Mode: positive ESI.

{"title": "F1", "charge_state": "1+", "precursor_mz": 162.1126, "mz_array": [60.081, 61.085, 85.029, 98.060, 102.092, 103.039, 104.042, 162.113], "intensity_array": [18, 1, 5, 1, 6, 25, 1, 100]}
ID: Ion formula C7H16NO3+; adduct and structure open. (p = 1.00). Observed at 15 s.

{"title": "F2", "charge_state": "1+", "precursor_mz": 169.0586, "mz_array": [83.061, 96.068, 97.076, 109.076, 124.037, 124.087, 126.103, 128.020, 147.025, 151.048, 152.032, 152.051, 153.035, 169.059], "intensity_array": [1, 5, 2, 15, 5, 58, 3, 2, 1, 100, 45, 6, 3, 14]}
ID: Best structure, with high confidence: Glutamine, NC(=O)CCC(N)C(=O)O (C5H10N2O3, [M+Na]+). Likely class: Carboxylic acids and derivatives. (p = 0.94). Observed at 16 s.
Candidates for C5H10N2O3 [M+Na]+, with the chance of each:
Glutamine, NC(=O)CCC(N)C(=O)O: 94%
something else: 6%

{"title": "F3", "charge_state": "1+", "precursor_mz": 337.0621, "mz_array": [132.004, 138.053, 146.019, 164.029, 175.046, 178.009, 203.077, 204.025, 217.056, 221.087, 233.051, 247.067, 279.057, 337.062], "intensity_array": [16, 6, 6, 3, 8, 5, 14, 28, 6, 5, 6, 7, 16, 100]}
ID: Not annotated. Observed at 16 s.

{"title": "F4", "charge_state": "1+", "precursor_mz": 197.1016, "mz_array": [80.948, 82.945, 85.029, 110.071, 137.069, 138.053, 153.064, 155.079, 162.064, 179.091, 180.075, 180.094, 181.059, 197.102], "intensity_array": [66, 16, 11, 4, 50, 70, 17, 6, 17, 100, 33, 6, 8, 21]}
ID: C6H14N4NaO2+; most likely C6H14N4O2 as [M+Na]+. No structure assigned. Likely class: Carboxylic acids and derivatives. (p = 0.98). Observed at 18 s.
Candidates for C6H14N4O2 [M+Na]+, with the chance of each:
Arginine, NC(N)=NCCCC(N)C(=O)O: 28%
something else: 72%

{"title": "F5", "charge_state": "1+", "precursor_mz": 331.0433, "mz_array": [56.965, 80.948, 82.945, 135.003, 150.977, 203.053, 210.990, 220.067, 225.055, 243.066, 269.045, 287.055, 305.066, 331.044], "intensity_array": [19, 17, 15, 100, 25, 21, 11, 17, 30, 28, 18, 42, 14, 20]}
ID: No annotation. Observed at 20 s.

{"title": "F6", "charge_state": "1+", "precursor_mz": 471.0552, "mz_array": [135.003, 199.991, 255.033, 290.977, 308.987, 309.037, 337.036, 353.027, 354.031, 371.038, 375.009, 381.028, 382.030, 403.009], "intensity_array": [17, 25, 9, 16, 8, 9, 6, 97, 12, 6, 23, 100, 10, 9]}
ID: Unassigned. Observed at 22 s.

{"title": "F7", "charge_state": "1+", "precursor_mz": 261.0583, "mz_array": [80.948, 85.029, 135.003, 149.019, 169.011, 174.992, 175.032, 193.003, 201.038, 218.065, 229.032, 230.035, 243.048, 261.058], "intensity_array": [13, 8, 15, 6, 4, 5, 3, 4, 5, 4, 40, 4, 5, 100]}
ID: C8H14NaO8+; most likely C8H14O8 as [M+Na]+. No structure assigned. (p = 0.94). Observed at 23 s.

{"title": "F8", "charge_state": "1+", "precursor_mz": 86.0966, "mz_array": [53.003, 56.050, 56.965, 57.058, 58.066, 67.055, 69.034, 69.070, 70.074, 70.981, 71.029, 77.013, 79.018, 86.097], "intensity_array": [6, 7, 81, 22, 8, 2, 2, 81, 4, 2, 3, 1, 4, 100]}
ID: Ion formula C5H12N+; adduct and structure open. (p = 1.00). Observed at 24 s.
Candidates, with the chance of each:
1-amino-2-methylbutan-2-ol, CCC(C)(O)CN as [M+H-H2O]+: 5%
2-methylbutan-1-imine, CCC(C)C=N as [M+H]+: 5%
something else: 90%

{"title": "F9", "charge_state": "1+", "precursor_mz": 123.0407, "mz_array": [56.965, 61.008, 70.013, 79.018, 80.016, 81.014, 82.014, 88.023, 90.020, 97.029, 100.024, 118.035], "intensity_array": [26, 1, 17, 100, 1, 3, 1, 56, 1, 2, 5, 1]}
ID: Not annotated. Observed at 31 s.

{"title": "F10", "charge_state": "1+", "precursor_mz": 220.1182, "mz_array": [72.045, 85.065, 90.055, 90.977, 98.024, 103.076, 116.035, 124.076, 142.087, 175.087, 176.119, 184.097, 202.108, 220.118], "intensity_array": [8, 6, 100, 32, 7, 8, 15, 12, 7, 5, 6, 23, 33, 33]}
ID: [M+H]+, C9H17NO5, OC(C(=O)NCCC(=O)O)C(C)(C)CO, pantothenic acid [level 2]. Class: Organic oxygen compounds / Organooxygen compounds. Observed at 33 s.

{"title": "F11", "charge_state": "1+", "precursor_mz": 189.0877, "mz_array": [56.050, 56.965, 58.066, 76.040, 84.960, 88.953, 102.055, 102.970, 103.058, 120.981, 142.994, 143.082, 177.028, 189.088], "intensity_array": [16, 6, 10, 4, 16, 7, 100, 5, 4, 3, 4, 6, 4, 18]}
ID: Ion formula C7H13N2O4+; adduct and structure open. Likely class: Carboxylic acids and derivatives. Possibly formed in the source. (p = 0.97). Observed at 35 s.

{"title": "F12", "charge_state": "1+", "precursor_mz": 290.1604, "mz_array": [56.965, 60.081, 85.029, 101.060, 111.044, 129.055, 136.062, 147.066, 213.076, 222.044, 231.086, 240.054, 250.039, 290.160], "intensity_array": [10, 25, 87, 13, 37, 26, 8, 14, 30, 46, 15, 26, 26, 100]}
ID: Fragments are those of a acylcarnitine. Mass fits CAR 6:1;O2, C13H23NO6, as [M+H]+. Only the carbons, unsaturation and extra oxygens of the chain are known. Observed at 35 s.

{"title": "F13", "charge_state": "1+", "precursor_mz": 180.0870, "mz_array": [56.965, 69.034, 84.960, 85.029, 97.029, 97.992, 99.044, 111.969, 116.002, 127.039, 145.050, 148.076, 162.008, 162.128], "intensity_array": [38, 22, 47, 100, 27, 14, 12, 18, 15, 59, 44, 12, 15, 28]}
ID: Ion formula C6H14NO5+; adduct and structure open. (p = 0.93). Observed at 39 s.

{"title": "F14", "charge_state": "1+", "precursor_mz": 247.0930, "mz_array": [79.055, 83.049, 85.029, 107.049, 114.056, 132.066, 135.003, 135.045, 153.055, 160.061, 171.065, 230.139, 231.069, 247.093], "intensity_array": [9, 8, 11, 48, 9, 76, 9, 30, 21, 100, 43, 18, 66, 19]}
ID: Ion formula C9H15N2O6+; adduct and structure open. Likely class: Carboxylic acids and derivatives. (p = 0.98). Observed at 47 s.
Candidates, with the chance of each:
O=C(O)CN(CO)CCN(CC(=O)O)CC(=O)O as [M+H-H2O]+: 8%
C=[N+](CCN(CC(=O)O)CC(=O)O)CC(=O)O as [M]+: 4%
something else: 88%

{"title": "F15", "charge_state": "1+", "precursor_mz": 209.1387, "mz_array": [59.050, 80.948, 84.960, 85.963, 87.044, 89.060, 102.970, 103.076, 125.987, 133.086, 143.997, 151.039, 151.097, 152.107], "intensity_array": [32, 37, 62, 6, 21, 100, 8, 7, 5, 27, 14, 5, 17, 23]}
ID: C9H21O5+; most likely C9H20O5 as [M+H]+. No structure assigned. Likely class: Organooxygen compounds. (p = 0.98). Observed at 59 s.
Candidates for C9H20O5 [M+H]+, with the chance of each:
COCCOCCOCCOCCO: 6%
2-[2-[2-(2-hydroxyethoxy)ethoxy]ethoxy]propan-1-ol, CC(CO)OCCOCCOCCO (in silico): 3%
3-[2-[2-(2-hydroxyethoxy)ethoxy]ethoxy]propan-1-ol, OCCCOCCOCCOCCO (in silico): 3%
something else: 88%

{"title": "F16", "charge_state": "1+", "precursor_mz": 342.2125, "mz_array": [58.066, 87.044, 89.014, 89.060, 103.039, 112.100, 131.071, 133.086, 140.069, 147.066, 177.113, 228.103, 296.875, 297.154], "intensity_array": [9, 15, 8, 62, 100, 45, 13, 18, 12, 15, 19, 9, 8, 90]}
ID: C14H32NO8+; most likely C14H28O8 as [M+NH4]+. No structure assigned. (p = 0.91). Observed at 93 s.
Candidates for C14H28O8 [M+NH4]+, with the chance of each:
CCOC(=O)COCCOCCOCCOCCOCCO: 18%
something else: 82%

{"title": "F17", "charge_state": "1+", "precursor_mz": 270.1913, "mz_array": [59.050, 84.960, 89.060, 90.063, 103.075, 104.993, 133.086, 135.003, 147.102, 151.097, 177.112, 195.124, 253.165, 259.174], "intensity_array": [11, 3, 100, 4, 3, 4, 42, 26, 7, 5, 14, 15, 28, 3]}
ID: C11H28NO6+; most likely C11H24O6 as [M+NH4]+. No structure assigned. Likely class: Organooxygen compounds. (p = 0.96). Observed at 94 s.
Candidates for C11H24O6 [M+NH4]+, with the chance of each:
CC(CO)OCCOCCOCCOCCO (in silico): 10%
CC(O)COCCOCCOCCOCCO: 10%
2,5,8,11,14-Pentaoxahexadecan-16-ol, COCCOCCOCCOCCOCCO: 7%
something else: 73%

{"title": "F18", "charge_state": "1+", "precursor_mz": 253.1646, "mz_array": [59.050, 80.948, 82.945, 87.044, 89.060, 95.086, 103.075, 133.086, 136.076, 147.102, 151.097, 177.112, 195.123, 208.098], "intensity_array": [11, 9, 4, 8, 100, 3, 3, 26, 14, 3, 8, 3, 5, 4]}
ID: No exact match. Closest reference: Tetraethyleneglycol monobutyl ether, CCCCOCCOCCOCCOCCO ([M+H]+ 251.1853), shifted by +1.9793 (+O -CH2). (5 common, 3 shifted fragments) Likely C11H24O6, observed as [M+H]+. Treat the relationship as a lead only. May be an in-source fragment of F17. Observed at 95 s.

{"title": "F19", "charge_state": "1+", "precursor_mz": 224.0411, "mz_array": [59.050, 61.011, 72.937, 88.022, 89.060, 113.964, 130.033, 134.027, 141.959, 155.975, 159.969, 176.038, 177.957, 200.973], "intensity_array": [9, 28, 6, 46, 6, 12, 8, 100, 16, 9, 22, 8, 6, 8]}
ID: C7H14NO3S2+; most likely C7H13NO3S2 as [M+H]+. No structure assigned. Likely class: Carboxylic acids and derivatives. (p = 0.95). Observed at 102 s.
Candidates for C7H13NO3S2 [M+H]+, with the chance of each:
2-acetamido-3-(methylsulfanylmethylsulfanyl)propanoic acid, CSCSCC(NC(C)=O)C(=O)O: 41%
2-acetamido-4-(methyldisulfanyl)butanoic acid, CSSCCC(NC(C)=O)C(=O)O: 4%
something else: 55%

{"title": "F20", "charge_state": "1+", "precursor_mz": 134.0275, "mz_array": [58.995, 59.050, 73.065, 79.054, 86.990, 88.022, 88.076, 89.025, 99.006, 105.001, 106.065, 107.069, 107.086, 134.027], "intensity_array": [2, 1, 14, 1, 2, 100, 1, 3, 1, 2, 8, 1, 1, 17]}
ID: Ion formula C4H8NO2S+; adduct and structure open. Possibly formed in the source. (p = 0.97). Observed at 103 s.

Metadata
Source: Mus musculus
Mass spectrometer: Q Exactive
This injection: material: blood plasma; time: 10 weeks
Data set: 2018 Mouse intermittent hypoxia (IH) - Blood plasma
Keywords: intermittent hypoxia, Blood plasma
Repository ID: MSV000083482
